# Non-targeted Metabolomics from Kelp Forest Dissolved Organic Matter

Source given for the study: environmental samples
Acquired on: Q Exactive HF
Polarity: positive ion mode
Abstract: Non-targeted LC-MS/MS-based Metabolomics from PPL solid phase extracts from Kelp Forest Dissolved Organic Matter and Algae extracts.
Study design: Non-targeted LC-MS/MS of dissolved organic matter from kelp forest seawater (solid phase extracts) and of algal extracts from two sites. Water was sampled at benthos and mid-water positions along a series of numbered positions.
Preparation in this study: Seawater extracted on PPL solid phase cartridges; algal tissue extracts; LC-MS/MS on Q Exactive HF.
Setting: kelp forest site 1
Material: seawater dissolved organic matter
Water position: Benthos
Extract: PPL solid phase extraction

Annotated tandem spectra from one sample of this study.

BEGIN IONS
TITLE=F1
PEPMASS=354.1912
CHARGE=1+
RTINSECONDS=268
74.0971 21 C4H12N+
80.0501 30 C5H6N+
88.0399 53 C3H6NO2+
94.0654 9 C6H8N+
95.0860 38 C7H11+
102.0554 13 C4H8NO2+
106.0654 10 C7H8N+
108.0812 18 C7H10N+
119.0857 10 C9H11+
122.0965 11 C8H12N+
126.0913 14 C7H12NO+
140.0708 12 C7H10NO2+
145.1010 8 C11H13+
146.0965 10 C10H12N+
157.1012 12 C12H13+ loss of C6H15NO6
161.0961 12 C11H13O+ loss of C7H15NO5
166.0864 26 C9H12NO2+ loss of C9H16O4
173.0957 10 C12H13O+ loss of C6H15NO5
174.1280 17 C12H16N+ loss of C6H12O6
175.1119 14 C12H15O+ loss of C6H13NO5
180.1020 8 C10H14NO2+ loss of C8H14O4
181.1095 15 C10H15NO2+•
185.0963 9 C13H13O+ loss of C5H15NO5
201.0907 9
202.1226 87 C13H16NO+ loss of C5H12O5
203.1070 12 C13H15O2+ loss of C5H13NO4
206.1176 25 C12H16NO2+ loss of C6H12O4
228.1231 13 C11H18NO4+ loss of C7H10O2
230.1178 23
234.1488 33 C14H20NO2+ loss of C4H8O4
262.1437 67 C15H20NO3+ loss of C3H8O3
290.1383 11
294.1701 100 C16H24NO4+ loss of C2H4O2
308.1855 20 C17H26NO4+ loss of CH2O2
322.1643 14
354.1903 61 C18H28NO6+ (precursor)
END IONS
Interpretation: Likely formula C18H27NO6 ([M+H]+, ion C18H28NO6+).
Candidates for C18H27NO6 [M+H]+, with the chance of each: COC(=O)CC1C(C(C)=CC=CC(C)C(=O)OC)CNC1C(=O)OC (in silico): 14% | none of these: 86%

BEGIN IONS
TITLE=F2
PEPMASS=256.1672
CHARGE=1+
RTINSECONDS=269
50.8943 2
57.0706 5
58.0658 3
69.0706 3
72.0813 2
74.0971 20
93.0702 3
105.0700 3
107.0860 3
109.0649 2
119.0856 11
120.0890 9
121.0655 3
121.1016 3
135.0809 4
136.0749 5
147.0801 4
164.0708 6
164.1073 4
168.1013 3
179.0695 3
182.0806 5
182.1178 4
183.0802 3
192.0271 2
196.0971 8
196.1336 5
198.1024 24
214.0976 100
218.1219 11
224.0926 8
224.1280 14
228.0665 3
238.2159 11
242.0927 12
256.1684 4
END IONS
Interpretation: Unknown.

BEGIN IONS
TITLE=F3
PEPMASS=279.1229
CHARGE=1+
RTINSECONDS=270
105.0703 38 C8H9+ loss of C7H10O5
107.0857 34 C8H11+ loss of C7H8O5
117.0704 30 C9H9+ loss of C6H10O5
119.0858 42 C9H11+ loss of C6H8O5
131.0856 63 C10H11+ loss of C5H8O5
133.1015 35 C10H13+ loss of C5H6O5
135.0803 36 C9H11O+ loss of C6H8O4
145.0653 54 C10H9O+ loss of C5H10O4
145.1012 64 C11H13+ loss of C4H6O5
147.0809 43 C10H11O+ loss of C5H8O4
149.0963 35 C10H13O+ loss of C5H6O4
159.0805 100 C11H11O+ loss of C4H8O4
159.1166 40 C12H15+ loss of C3H4O5
161.0969 34 C11H13O+ loss of C4H6O4
163.0752 52 C10H11O2+ loss of C5H8O3
173.0590 39
173.0961 99 C12H13O+ loss of C3H6O4
175.0751 30 C11H11O2+ loss of C4H8O3
177.0910 60 C11H13O2+ loss of C4H6O3
187.0753 54 C12H11O2+ loss of C3H8O3
187.1119 39 C13H15O+ loss of C2H4O4
191.0699 56 C11H11O3+ loss of C4H8O2
191.1061 61 C12H15O2+ loss of C3H4O3
201.0547 34 C12H9O3+ loss of C3H10O2
201.0907 73 C13H13O2+ loss of C2H6O3
205.0847 51
205.1217 39 C13H17O2+ loss of C2H2O3
215.1074 33 C14H15O2+ loss of CH2O2 + H2O
217.7661 29
219.0639 50
219.0999 96
233.1168 55 C14H17O3+ loss of CH2O2
247.0690 57
247.0986 37
261.1122 47 C15H17O4+ loss of H2O
279.1248 75 C15H19O5+ (precursor)
END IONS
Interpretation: The ion is C15H19O5+.

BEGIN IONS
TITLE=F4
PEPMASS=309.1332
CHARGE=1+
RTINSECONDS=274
57.0342 8 C3H5O+
59.0498 100 C3H7O+
105.0702 4 C8H9+
117.0913 11 C6H13O2+ loss of C10H8O4
119.0858 6 C9H11+ loss of C7H10O6
131.0859 5 C10H11+ loss of C6H10O6
133.0648 4 C9H9O+ loss of C7H12O5
133.1013 7 C10H13+ loss of C6H8O6
135.0807 4 C9H11O+ loss of C7H10O5
143.0851 5 C11H11+ loss of C5H10O6
145.1008 5 C11H13+ loss of C5H8O6
147.0803 6 C10H11O+ loss of C6H10O5
159.0808 6 C11H11O+ loss of C5H10O5
159.1170 4 C12H15+ loss of C4H6O6
161.0600 6 C10H9O2+ loss of C6H12O4
161.0961 10 C11H13O+ loss of C5H8O5
163.0751 4 C10H11O2+ loss of C6H10O4
173.0961 5 C12H13O+ loss of C4H8O5
175.0753 9 C11H11O2+ loss of C5H10O4
175.1119 7 C12H15O+ loss of C4H6O5
185.0960 7 C13H13O+ loss of C3H8O5
189.0551 5 C11H9O3+ loss of C5H12O3
189.0910 13 C12H13O2+ loss of C4H8O4
203.0708 7 C12H11O3+ loss of C4H10O3
203.1064 12 C13H15O2+ loss of C3H6O4
213.0910 5 C14H13O2+ loss of C2H8O4
217.0491 5
217.0852 7
217.1211 4
231.0645 4
231.1010 12
245.1172 5 C15H17O3+ loss of CH2O2 + H2O
249.1140 7
263.1283 6 C15H19O4+ loss of CH2O2
277.1128 5
309.1342 9 C16H21O6+ (precursor)
END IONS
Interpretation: Likely formula C16H20O6 ([M+H]+, ion C16H21O6+).

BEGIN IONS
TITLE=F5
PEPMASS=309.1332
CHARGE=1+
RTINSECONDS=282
57.0341 8 C3H5O+
59.0498 100 C3H7O+
107.0858 6 C8H11+
117.0912 10 C6H13O2+ loss of C10H8O4
119.0859 9 C9H11+ loss of C7H10O6
131.0857 8 C10H11+ loss of C6H10O6
133.0654 7 C9H9O+ loss of C7H12O5
133.1009 8 C10H13+ loss of C6H8O6
143.0854 8 C11H11+ loss of C5H10O6
145.1009 9 C11H13+ loss of C5H8O6
147.0804 9 C10H11O+ loss of C6H10O5
157.1012 7 C12H13+ loss of C4H8O6
159.0801 7 C11H11O+ loss of C5H10O5
159.1169 7 C12H15+ loss of C4H6O6
161.0601 8 C10H9O2+ loss of C6H12O4
161.0961 17 C11H13O+ loss of C5H8O5
175.0756 15 C11H11O2+ loss of C5H10O4
175.1118 10 C12H15O+ loss of C4H6O5
177.0906 6 C11H13O2+ loss of C5H8O4
185.0964 8 C13H13O+ loss of C3H8O5
187.1114 6 C13H15O+ loss of C3H6O5
189.0553 8 C11H9O3+ loss of C5H12O3
189.0910 21 C12H13O2+ loss of C4H8O4
203.0707 12 C12H11O3+ loss of C4H10O3
203.1065 18 C13H15O2+ loss of C3H6O4
213.0912 6 C14H13O2+ loss of C2H8O4
217.0493 8
217.0853 15
217.1213 7
231.1023 16 C14H15O3+ loss of C2H6O3
235.0937 6
245.1172 8 C15H17O3+ loss of CH2O2 + H2O
249.0347 7
249.1108 9
263.1282 7 C15H19O4+ loss of CH2O2
309.1348 12 C16H21O6+ (precursor)
END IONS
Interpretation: Likely formula C16H20O6 ([M+H]+, ion C16H21O6+).

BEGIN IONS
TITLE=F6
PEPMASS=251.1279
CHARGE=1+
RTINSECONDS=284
91.0545 23 C7H7+ loss of C7H12O4
105.0702 28 C8H9+ loss of C6H10O4
107.0859 33 C8H11+ loss of C6H8O4
117.0704 33 C9H9+ loss of C5H10O4
119.0858 44 C9H11+ loss of C5H8O4
121.0652 32 C8H9O+ loss of C6H10O3
121.1010 24 C9H13+ loss of C5H6O4
131.0855 52 C10H11+ loss of C4H8O4
133.1011 25 C10H13+ loss of C4H6O4
135.0443 24 C8H7O2+ loss of C6H12O2
135.0807 54 C9H11O+ loss of C5H8O3
145.0651 49 C10H9O+ loss of C4H10O3
145.1012 60 C11H13+ loss of C3H6O4
147.0809 29 C10H11O+ loss of C4H8O3
149.0598 50 C9H9O2+ loss of C5H10O2
149.0961 54 C10H13O+ loss of C4H6O3
159.0804 52 C11H11O+ loss of C3H8O3
163.0755 66 C10H11O2+ loss of C4H8O2
163.1117 48 C11H15O+ loss of C3H4O3
173.0596 39 C11H9O2+ loss of C3H10O2
173.0962 65 C12H13O+ loss of C2H6O3
175.1120 26 C12H15O+ loss of C2H4O3
177.0547 31 C10H9O3+ loss of C4H10O
177.0910 69 C11H13O2+ loss of C3H6O2
191.0347 28
191.0703 94 C11H11O3+ loss of C3H8O
191.1065 100 C12H15O2+ loss of C2H4O2
201.0918 44 C13H13O2+ loss of CH6O2
205.0855 31 C12H13O3+ loss of C2H6O
205.1220 54 C13H17O2+ loss of CH2O2
219.0292 26
219.0648 27
219.0827 79
219.1067 40
233.1170 72 C14H17O3+ loss of H2O
251.1288 76 C14H19O4+ (precursor)
END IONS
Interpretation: Likely formula C14H18O4 ([M+H]+, ion C14H19O4+).
Candidates for C14H18O4 [M+H]+, with the chance of each: CCC=CC=CC1(C)OC(C)=C(C(=O)OC)C1=O: 6% | CC=CC1C2COC3(OC)C(=O)C1(C)CC(=O)C23: 6% | Penicillone A, CC1C2CCC(=O)C3C(=O)C1(C)C(=O)C(C)(O)C32: 5% | COC(=O)C=C1CCC2(C)C(=O)CCCC23OC13: 4% | none of these: 79%

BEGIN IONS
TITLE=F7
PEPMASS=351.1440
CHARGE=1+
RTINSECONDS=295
60.0563 48
119.0858 30 C9H11+
131.0857 29 C10H11+
145.1012 31 C11H13+
157.1015 53 C12H13+ loss of C6H10O7
159.0806 40 C11H11O+ loss of C7H12O6
159.1173 32 C12H15+ loss of C6H8O7
161.0963 40 C11H13O+ loss of C7H10O6
171.0805 37 C12H11O+ loss of C6H12O6
173.0964 41 C12H13O+ loss of C6H10O6
175.0753 37 C11H11O2+ loss of C7H12O5
185.0962 45 C13H13O+ loss of C5H10O6
187.1117 46 C13H15O+ loss of C5H8O6
189.0908 47 C12H13O2+ loss of C6H10O5
199.0747 36
199.1113 46 C14H15O+ loss of C4H8O6
201.1274 31 C14H17O+ loss of C4H6O6
203.0694 32
203.1056 56
213.0909 56 C14H13O2+ loss of C4H10O5
215.1072 30 C14H15O2+ loss of C4H8O5
217.0850 41
217.1222 32 C14H17O2+ loss of C4H6O5
227.1068 55 C15H15O2+ loss of C3H8O5
229.1220 33 C15H17O2+ loss of C3H6O5
231.0646 33
231.1010 63
241.0854 31
245.1178 64 C15H17O3+ loss of C3H6O4
259.0978 38 C15H15O4+ loss of C3H8O3
273.1128 75 C16H17O4+ loss of C2H6O3
291.1256 40
305.1382 36 C17H21O5+ loss of CH2O2
319.1206 35
333.1320 31
351.1443 100 C18H23O7+ (precursor)
END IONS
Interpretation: Likely formula C18H22O7 ([M+H]+, ion C18H23O7+).

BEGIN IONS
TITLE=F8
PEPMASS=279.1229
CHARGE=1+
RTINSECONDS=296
73.0654 45 C4H9O+
105.0705 34 C8H9+ loss of C7H10O5
119.0859 46 C9H11+ loss of C6H8O5
131.0858 47 C10H11+ loss of C5H8O5
133.1018 35 C10H13+ loss of C5H6O5
135.0804 32 C9H11O+ loss of C6H8O4
145.0649 38 C10H9O+ loss of C5H10O4
145.1013 61 C11H13+ loss of C4H6O5
147.0804 32 C10H11O+ loss of C5H8O4
149.0961 34 C10H13O+ loss of C5H6O4
159.0803 86 C11H11O+ loss of C4H8O4
159.1171 44 C12H15+ loss of C3H4O5
161.0961 31 C11H13O+ loss of C4H6O4
163.0755 35 C10H11O2+ loss of C5H8O3
173.0596 32 C11H9O2+ loss of C4H10O3
173.0961 100 C12H13O+ loss of C3H6O4
173.1319 29 C13H17+ loss of C2H2O5
175.0746 33
175.1117 29 C12H15O+ loss of C3H4O4
177.0909 61 C11H13O2+ loss of C4H6O3
187.0756 54 C12H11O2+ loss of C3H8O3
187.1122 42 C13H15O+ loss of C2H4O4
191.0693 44
191.1064 65 C12H15O2+ loss of C3H4O3
201.0560 28 C12H9O3+ loss of C3H10O2
201.0910 71 C13H13O2+ loss of C2H6O3
205.0853 66
205.1212 41
215.1072 31 C14H15O2+ loss of CH2O2 + H2O
219.0645 57
219.1004 97
229.0486 27
233.1169 58 C14H17O3+ loss of CH2O2
247.0973 51 C14H15O4+ loss of CH4O
261.1123 38 C15H17O4+ loss of H2O
279.1248 59 C15H19O5+ (precursor)
END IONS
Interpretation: The ion is C15H19O5+.

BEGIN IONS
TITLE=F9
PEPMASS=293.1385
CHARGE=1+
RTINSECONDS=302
105.0704 48 C8H9+ loss of C8H12O5
119.0857 36 C9H11+ loss of C7H10O5
131.0856 49 C10H11+ loss of C6H10O5
133.1011 32 C10H13+ loss of C6H8O5
135.0803 33 C9H11O+ loss of C7H10O4
145.0649 46 C10H9O+ loss of C6H12O4
145.1013 70 C11H13+ loss of C5H8O5
147.0805 35 C10H11O+ loss of C6H10O4
159.0807 94 C11H11O+ loss of C5H10O4
159.1172 49 C12H15+ loss of C4H6O5
161.0963 44 C11H13O+ loss of C5H8O4
163.0754 44 C10H11O2+ loss of C6H10O3
171.0808 34 C12H11O+ loss of C4H10O4
173.0598 44 C11H9O2+ loss of C5H12O3
173.0963 100 C12H13O+ loss of C4H8O4
177.0907 50 C11H13O2+ loss of C5H8O3
187.0751 64 C12H11O2+ loss of C4H10O3
187.1116 86 C13H15O+ loss of C3H6O4
189.0903 35
191.0697 40 C11H11O3+ loss of C5H10O2
191.1060 54
201.0560 33
201.0907 70 C13H13O2+ loss of C3H8O3
205.0859 59 C12H13O3+ loss of C4H8O2
205.1221 49 C13H17O2+ loss of C3H4O3
215.0705 60 C13H11O3+ loss of C3H10O2
215.1067 79 C14H15O2+ loss of C2H6O3
217.0855 36 C13H13O3+ loss of C3H8O2
219.1008 49
229.1226 32 C15H17O2+ loss of CH2O2 + H2O
233.0814 79 C13H13O4+ loss of C3H8O
233.1178 96 C14H17O3+ loss of C2H4O2
247.1304 40
261.1140 41
275.1281 37 C16H19O4+ loss of H2O
293.1399 69 C16H21O5+ (precursor)
END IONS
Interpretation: The ion is C16H21O5+.

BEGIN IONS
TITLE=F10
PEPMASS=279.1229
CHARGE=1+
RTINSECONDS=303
73.0654 29 C4H9O+
105.0704 15 C8H9+ loss of C7H10O5
119.0858 18 C9H11+ loss of C6H8O5
131.0856 25 C10H11+ loss of C5H8O5
133.1017 12 C10H13+ loss of C5H6O5
135.0806 15 C9H11O+ loss of C6H8O4
145.0648 16 C10H9O+ loss of C5H10O4
145.1011 33 C11H13+ loss of C4H6O5
147.0804 17 C10H11O+ loss of C5H8O4
157.1014 14 C12H13+ loss of C3H6O5
159.0804 36 C11H11O+ loss of C4H8O4
159.1169 16 C12H15+ loss of C3H4O5
161.0963 13 C11H13O+ loss of C4H6O4
163.0754 20 C10H11O2+ loss of C5H8O3
163.1114 13 C11H15O+ loss of C4H4O4
173.0602 16 C11H9O2+ loss of C4H10O3
173.0961 46 C12H13O+ loss of C3H6O4
175.0753 21 C11H11O2+ loss of C4H8O3
175.1115 15 C12H15O+ loss of C3H4O4
177.0912 29 C11H13O2+ loss of C4H6O3
187.0753 20 C12H11O2+ loss of C3H8O3
187.1115 17 C13H15O+ loss of C2H4O4
191.0698 21 C11H11O3+ loss of C4H8O2
191.1061 33 C12H15O2+ loss of C3H4O3
201.0910 37 C13H13O2+ loss of C2H6O3
201.1261 13
205.0849 25
205.1204 14
215.1066 13 C14H15O2+ loss of CH2O2 + H2O
219.0655 24 C12H11O4+ loss of C3H8O
219.1013 100 C13H15O3+ loss of C2H4O2
233.1162 21
247.0238 53
247.0976 20 C14H15O4+ loss of CH4O
261.1121 13 C15H17O4+ loss of H2O
279.1234 42 C15H19O5+ (precursor)
END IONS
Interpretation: The ion is C15H19O5+.

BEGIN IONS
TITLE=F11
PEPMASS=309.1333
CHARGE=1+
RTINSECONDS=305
105.0704 36 C8H9+
119.0858 41 C9H11+ loss of C7H10O6
133.1015 43 C10H13+ loss of C6H8O6
135.0804 28 C9H11O+ loss of C7H10O5
143.0856 38 C11H11+ loss of C5H10O6
145.1010 39 C11H13+ loss of C5H8O6
147.0804 51 C10H11O+ loss of C6H10O5
157.1013 43 C12H13+ loss of C4H8O6
159.0807 35 C11H11O+ loss of C5H10O5
159.1174 45 C12H15+ loss of C4H6O6
161.0596 32 C10H9O2+ loss of C6H12O4
161.0963 62 C11H13O+ loss of C5H8O5
163.0756 34 C10H11O2+ loss of C6H10O4
171.0803 38 C12H11O+ loss of C4H10O5
173.0956 28 C12H13O+ loss of C4H8O5
175.0755 67 C11H11O2+ loss of C5H10O4
175.1119 49 C12H15O+ loss of C4H6O5
177.0918 28 C11H13O2+ loss of C5H8O4
185.0965 45 C13H13O+ loss of C3H8O5
187.1114 30 C13H15O+ loss of C3H6O5
189.0551 47 C11H9O3+ loss of C5H12O3
189.0912 100 C12H13O2+ loss of C4H8O4
203.0703 42 C12H11O3+ loss of C4H10O3
203.1067 91 C13H15O2+ loss of C3H6O4
207.0994 29
213.0912 31 C14H13O2+ loss of C2H8O4
217.0489 28
217.0858 68 C13H13O3+ loss of C3H8O3
217.1219 37 C14H17O2+ loss of C2H4O4
221.1157 27
231.1015 92 C14H15O3+ loss of C2H6O3
249.1128 59 C14H17O4+ loss of C2H4O2
263.1288 34 C15H19O4+ loss of CH2O2
277.1099 30
291.1255 29
309.1352 56 C16H21O6+ (precursor)
END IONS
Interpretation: Likely formula C16H20O6 ([M+H]+, ion C16H21O6+).

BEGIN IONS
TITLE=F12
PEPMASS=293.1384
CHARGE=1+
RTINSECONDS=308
105.0702 32 C8H9+ loss of C8H12O5
119.0858 42 C9H11+ loss of C7H10O5
121.0649 26 C8H9O+ loss of C8H12O4
131.0855 42 C10H11+ loss of C6H10O5
133.1014 30 C10H13+ loss of C6H8O5
135.0805 31 C9H11O+ loss of C7H10O4
145.0651 43 C10H9O+ loss of C6H12O4
145.1012 65 C11H13+ loss of C5H8O5
147.0803 30 C10H11O+ loss of C6H10O4
159.0805 78 C11H11O+ loss of C5H10O4
159.1164 53 C12H15+ loss of C4H6O5
161.0964 43 C11H13O+ loss of C5H8O4
163.0755 33 C10H11O2+ loss of C6H10O3
173.0601 47 C11H9O2+ loss of C5H12O3
173.0962 100 C12H13O+ loss of C4H8O4
175.0750 28 C11H11O2+ loss of C5H10O3
175.1115 27 C12H15O+ loss of C4H6O4
177.0909 44 C11H13O2+ loss of C5H8O3
187.0753 64 C12H11O2+ loss of C4H10O3
187.1115 65 C13H15O+ loss of C3H6O4
189.0908 30 C12H13O2+ loss of C4H8O3
191.0704 43 C11H11O3+ loss of C5H10O2
191.1065 41 C12H15O2+ loss of C4H6O3
201.0911 54 C13H13O2+ loss of C3H8O3
205.0856 49 C12H13O3+ loss of C4H8O2
205.1218 45 C13H17O2+ loss of C3H4O3
215.0704 50 C13H11O3+ loss of C3H10O2
215.1066 69 C14H15O2+ loss of C2H6O3
219.1010 48
233.0796 63
233.1165 65
247.1329 33 C15H19O3+ loss of CH2O2
261.0760 31
261.1125 36 C15H17O4+ loss of CH4O
275.1277 32 C16H19O4+ loss of H2O
293.1395 57 C16H21O5+ (precursor)
END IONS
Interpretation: The ion is C16H21O5+.

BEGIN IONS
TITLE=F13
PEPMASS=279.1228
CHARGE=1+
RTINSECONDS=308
105.0702 31 C8H9+ loss of C7H10O5
119.0856 38 C9H11+ loss of C6H8O5
131.0855 63 C10H11+ loss of C5H8O5
133.1016 24 C10H13+ loss of C5H6O5
135.0802 35 C9H11O+ loss of C6H8O4
145.0648 32 C10H9O+ loss of C5H10O4
145.1011 72 C11H13+ loss of C4H6O5
147.0801 38 C10H11O+ loss of C5H8O4
149.0601 26 C9H9O2+ loss of C6H10O3
149.0962 37 C10H13O+ loss of C5H6O4
159.0804 94 C11H11O+ loss of C4H8O4
159.1170 38 C12H15+ loss of C3H4O5
161.0959 33 C11H13O+ loss of C4H6O4
163.0755 38 C10H11O2+ loss of C5H8O3
163.1121 26 C11H15O+ loss of C4H4O4
173.0595 25 C11H9O2+ loss of C4H10O3
173.0962 98 C12H13O+ loss of C3H6O4
175.0752 30 C11H11O2+ loss of C4H8O3
175.1115 34 C12H15O+ loss of C3H4O4
177.0545 33 C10H9O3+ loss of C5H10O2
177.0910 69 C11H13O2+ loss of C4H6O3
187.0753 45 C12H11O2+ loss of C3H8O3
187.1116 48 C13H15O+ loss of C2H4O4
191.0700 55 C11H11O3+ loss of C4H8O2
191.1062 66 C12H15O2+ loss of C3H4O3
201.0563 26
201.0907 80 C13H13O2+ loss of C2H6O3
205.0850 52
205.1225 34 C13H17O2+ loss of C2H2O3
219.0643 54
219.1011 100 C13H15O3+ loss of C2H4O2
219.1349 29
233.1159 51
247.0991 44
261.1133 26 C15H17O4+ loss of H2O
279.1234 85 C15H19O5+ (precursor)
END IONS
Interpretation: The ion is C15H19O5+.

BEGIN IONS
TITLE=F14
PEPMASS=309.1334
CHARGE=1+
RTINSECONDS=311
107.0856 31 C8H11+
109.0652 30 C7H9O+
119.0860 52 C9H11+ loss of C7H10O6
131.0854 33 C10H11+ loss of C6H10O6
133.1013 44 C10H13+ loss of C6H8O6
143.0858 38 C11H11+ loss of C5H10O6
145.1012 41 C11H13+ loss of C5H8O6
147.0806 62 C10H11O+ loss of C6H10O5
149.0963 30 C10H13O+ loss of C6H8O5
157.1013 52 C12H13+ loss of C4H8O6
159.1162 38 C12H15+ loss of C4H6O6
161.0597 36 C10H9O2+ loss of C6H12O4
161.0961 65 C11H13O+ loss of C5H8O5
163.0753 30 C10H11O2+ loss of C6H10O4
171.0804 44 C12H11O+ loss of C4H10O5
171.1163 33 C13H15+ loss of C3H6O6
175.0756 69 C11H11O2+ loss of C5H10O4
175.1119 44 C12H15O+ loss of C4H6O5
177.0916 30 C11H13O2+ loss of C5H8O4
185.0967 45 C13H13O+ loss of C3H8O5
187.1115 31 C13H15O+ loss of C3H6O5
189.0553 48 C11H9O3+ loss of C5H12O3
189.0912 100 C12H13O2+ loss of C4H8O4
203.0708 47 C12H11O3+ loss of C4H10O3
203.1066 96 C13H15O2+ loss of C3H6O4
207.1004 36
217.0854 64
217.1223 37 C14H17O2+ loss of C2H4O4
231.1016 79 C14H15O3+ loss of C2H6O3
235.0940 37
249.0716 31
249.1123 70 C14H17O4+ loss of C2H4O2
259.0963 32 C15H15O4+ loss of CH6O2
263.1284 40 C15H19O4+ loss of CH2O2
277.1077 32 C15H17O5+ loss of CH4O
309.1332 51 C16H21O6+ (precursor)
END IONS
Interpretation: Likely formula C16H20O6 ([M+H]+, ion C16H21O6+).

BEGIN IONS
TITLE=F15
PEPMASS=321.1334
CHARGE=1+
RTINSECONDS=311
119.0859 38 C9H11+
131.0857 39 C10H11+ loss of C7H10O6
138.0914 34
143.0856 35 C11H11+ loss of C6H10O6
145.1010 53 C11H13+ loss of C6H8O6
157.1012 45 C12H13+ loss of C5H8O6
159.0806 62 C11H11O+ loss of C6H10O5
159.1170 37 C12H15+ loss of C5H6O6
161.0961 38 C11H13O+ loss of C6H8O5
164.0706 91
169.1014 34 C13H13+ loss of C4H8O6
171.1170 41 C13H15+ loss of C4H6O6
173.0964 80 C12H13O+ loss of C5H8O5
187.0748 56 C12H11O2+ loss of C5H10O4
187.1121 69 C13H15O+ loss of C4H6O5
189.0913 37 C12H13O2+ loss of C5H8O4
197.0967 38 C14H13O+ loss of C3H8O5
201.0559 37 C12H9O3+ loss of C5H12O3
201.0910 95 C13H13O2+ loss of C4H8O4
201.1269 35 C14H17O+ loss of C3H4O5
205.0856 33 C12H13O3+ loss of C5H8O3
215.0706 42 C13H11O3+ loss of C4H10O3
215.1069 100 C14H15O2+ loss of C3H6O4
219.1019 47 C13H15O3+ loss of C4H6O3
229.0851 54
229.1226 44 C15H17O2+ loss of C2H4O4
233.1162 40
243.1020 74 C15H15O3+ loss of C2H6O3
243.1351 37
247.0973 40 C14H15O4+ loss of C3H6O2
257.1178 34 C16H17O3+ loss of CH2O2 + H2O
261.1141 60
275.1284 48 C16H19O4+ loss of CH2O2
276.1591 53
289.1107 39
321.1333 87 C17H21O6+ (precursor)
END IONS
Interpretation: The ion is C17H21O6+.

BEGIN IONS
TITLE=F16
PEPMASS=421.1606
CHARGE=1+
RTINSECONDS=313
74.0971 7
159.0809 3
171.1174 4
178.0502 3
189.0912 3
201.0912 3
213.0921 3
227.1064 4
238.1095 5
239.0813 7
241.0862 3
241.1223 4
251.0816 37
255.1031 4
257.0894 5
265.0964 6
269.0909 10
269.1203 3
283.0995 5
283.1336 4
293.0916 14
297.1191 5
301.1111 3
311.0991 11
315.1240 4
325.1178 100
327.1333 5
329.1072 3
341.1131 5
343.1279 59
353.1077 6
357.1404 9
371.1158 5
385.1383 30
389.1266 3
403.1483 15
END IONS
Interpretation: Not annotated.

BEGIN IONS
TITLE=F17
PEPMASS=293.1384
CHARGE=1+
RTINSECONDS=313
105.0704 34 C8H9+ loss of C8H12O5
119.0856 37 C9H11+ loss of C7H10O5
131.0858 44 C10H11+ loss of C6H10O5
133.1013 30 C10H13+ loss of C6H8O5
135.0804 33 C9H11O+ loss of C7H10O4
145.0650 36 C10H9O+ loss of C6H12O4
145.1012 77 C11H13+ loss of C5H8O5
159.0808 71 C11H11O+ loss of C5H10O4
159.1171 56 C12H15+ loss of C4H6O5
163.0760 40 C10H11O2+ loss of C6H10O3
173.0596 45 C11H9O2+ loss of C5H12O3
173.0961 100 C12H13O+ loss of C4H8O4
175.0755 30 C11H11O2+ loss of C5H10O3
177.0906 43 C11H13O2+ loss of C5H8O3
187.0754 67 C12H11O2+ loss of C4H10O3
187.1119 79 C13H15O+ loss of C3H6O4
189.0909 33 C12H13O2+ loss of C4H8O3
191.0711 37 C11H11O3+ loss of C5H10O2
191.1066 44 C12H15O2+ loss of C4H6O3
201.0553 31
201.0909 61 C13H13O2+ loss of C3H8O3
201.1262 31
205.0856 56 C12H13O3+ loss of C4H8O2
205.1220 46 C13H17O2+ loss of C3H4O3
215.0706 37 C13H11O3+ loss of C3H10O2
215.1066 69 C14H15O2+ loss of C2H6O3
219.1011 62 C13H15O3+ loss of C3H6O2
229.1232 33 C15H17O2+ loss of CH2O2 + H2O
233.0789 64
233.1167 89 C14H17O3+ loss of C2H4O2
247.0955 28
247.1333 43 C15H19O3+ loss of CH2O2
261.0771 27
261.1139 39
275.1288 33 C16H19O4+ loss of H2O
293.1396 61 C16H21O5+ (precursor)
END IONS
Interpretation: The ion is C16H21O5+.

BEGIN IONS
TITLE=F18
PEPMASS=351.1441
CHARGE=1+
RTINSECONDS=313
143.0857 34 C11H11+
145.1012 35 C11H13+
147.0800 29 C10H11O+
157.1013 49 C12H13+ loss of C6H10O7
159.0807 43 C11H11O+ loss of C7H12O6
161.0965 34 C11H13O+ loss of C7H10O6
171.0804 32 C12H11O+ loss of C6H12O6
171.1166 36 C13H15+ loss of C5H8O7
173.0963 42 C12H13O+ loss of C6H10O6
175.0753 34 C11H11O2+ loss of C7H12O5
185.0963 65 C13H13O+ loss of C5H10O6
187.0753 34 C12H11O2+ loss of C6H12O5
189.0906 47 C12H13O2+ loss of C6H10O5
199.0755 44 C13H11O2+ loss of C5H12O5
199.1116 41 C14H15O+ loss of C4H8O6
201.1281 29 C14H17O+ loss of C4H6O6
203.0704 29 C12H11O3+ loss of C6H12O4
203.1065 64 C13H15O2+ loss of C5H8O5
213.0913 61 C14H13O2+ loss of C4H10O5
213.1269 31 C15H17O+ loss of C3H6O6
217.0858 57 C13H13O3+ loss of C5H10O4
217.1221 35 C14H17O2+ loss of C4H6O5
227.1074 50 C15H15O2+ loss of C3H8O5
231.0646 35
231.1014 74 C14H15O3+ loss of C4H8O4
231.1378 29 C15H19O2+ loss of C3H4O5
241.0863 34 C15H13O3+ loss of C3H10O4
245.0824 34
245.1179 67 C15H17O3+ loss of C3H6O4
259.0980 51 C15H15O4+ loss of C3H8O3
259.1339 35 C16H19O3+ loss of C2H4O4
273.1126 74 C16H17O4+ loss of C2H6O3
287.1289 32 C17H19O4+ loss of CH2O2 + H2O
291.1247 50
319.1201 41
351.1445 100 C18H23O7+ (precursor)
END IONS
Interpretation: Likely formula C18H22O7 ([M+H]+, ion C18H23O7+).
